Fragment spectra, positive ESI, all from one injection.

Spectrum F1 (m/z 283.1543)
• 107.049  1207 "C7H7O+"
• 135.044  2418 "C8H7O2+"
• 151.039  9999 "C8H7O3+"
• 152.041  742
• 161.095  731 "C11H13O+"
• 163.038  2995
• 175.075  749
• 177.056  1553
• 181.050  3298 "C9H9O4+"
• 187.076  1448 "C12H11O2+"
• 193.084  1797
• 205.086  7939 "C12H13O3+"
• 206.090  1138
• 242.057  796
ID: C15H23O5+; most likely C15H22O5 as [M+H]+. No structure assigned. RT 137 s.

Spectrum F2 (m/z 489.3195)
• 119.086  4096 "C9H11+"
• 131.086  2680 "C10H11+"
• 133.101  2995 "C10H13+"
• 145.101  3283 "C11H13+"
• 157.101  3647 "C12H13+"
• 159.117  3735 "C12H15+"
• 161.134  3935
• 173.133  4599 "C13H17+"
• 175.148  3144 "C13H19+"
• 185.131  3359
• 187.150  3459 "C14H19+"
• 199.149  3720 "C15H19+"
• 219.138  2768 "C14H19O2+"
• 219.174  9999 "C15H23O+"
ID: Ion formula C29H45O6+; adduct and structure open. RT 150 s.

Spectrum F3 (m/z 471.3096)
• 107.086  6137 "C8H11+"
• 121.099  6181
• 133.103  5786
• 145.101  5737 "C11H13+"
• 147.116  5341 "C11H15+"
• 159.117  9154 "C12H15+"
• 161.134  6489 "C12H17+"
• 163.146  6557
• 173.133  9999 "C13H17+"
• 175.149  9696 "C13H19+"
• 185.133  6581 "C14H17+"
• 187.148  8852 "C14H19+"
• 191.143  6908 "C13H19O+"
• 201.163  5971 "C15H21+"
ID: Ion formula C29H43O5+; adduct and structure open. RT 153 s.

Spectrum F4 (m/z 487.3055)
• 119.086  4585 "C9H11+"
• 133.102  4902 "C10H13+"
• 145.102  5956 "C11H13+"
• 147.117  6542 "C11H15+"
• 157.101  4714 "C12H13+"
• 159.117  5937 "C12H15+"
• 161.133  7499 "C12H17+"
• 173.133  6747 "C13H17+"
• 175.147  4397 "C13H19+"
• 185.133  5205 "C14H17+"
• 187.149  9999 "C14H19+"
• 199.149  6293 "C15H19+"
• 405.276  3972
• 423.288  4594 "C28H39O3+"
ID: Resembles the [M+H]+ spectrum of ilexgeninA (CC1CCC2(C(=O)O)CCC3(C)C(=CCC4C5(C)CCC(O)C(C)(C(=O)O)C5CCC43C)C2C1(C)O, m/z 503.3367); the precursor differs by -CH4. So [M+H]+ of C29H42O6. The formula is firmer than the structure. RT 155 s.

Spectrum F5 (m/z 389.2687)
• 93.070  3020
• 133.102  5434 "C10H13+"
• 135.117  3725 "C10H15+"
• 145.101  3867 "C11H13+"
• 147.117  5087 "C11H15+"
• 159.117  3527 "C12H15+"
• 161.132  3049 "C12H17+"
• 173.133  3071 "C13H17+"
• 175.112  4108 "C12H15O+"
• 177.128  3115 "C12H17O+"
• 335.236  4013 "C24H31O+"
• 353.247  6562 "C24H33O2+"
• 371.256  3718 "C24H35O3+"
• 389.269  9999 "C24H37O4+ (precursor)"
ID: C24H36O4, [M+H]+: CC(CCC(=O)O)C1CCC2C3CC(=O)C4CC(=O)CCC4(C)C3CCC12C or an isomer (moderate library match). Ambiguous: CC(CCC(=O)O)C1CCC2C3C(=O)CC4CC(=O)CCC4(C)C3CCC12C fits too. RT 159 s.

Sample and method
Sample origin: Mus musculus
MS platform: impact
Material: feces
Genotype: ApoE knockout
Data set: ApoE-Knockout Mice Hypoxia Antibiotics
Tags: Fecal, Mouse, Hypoxia
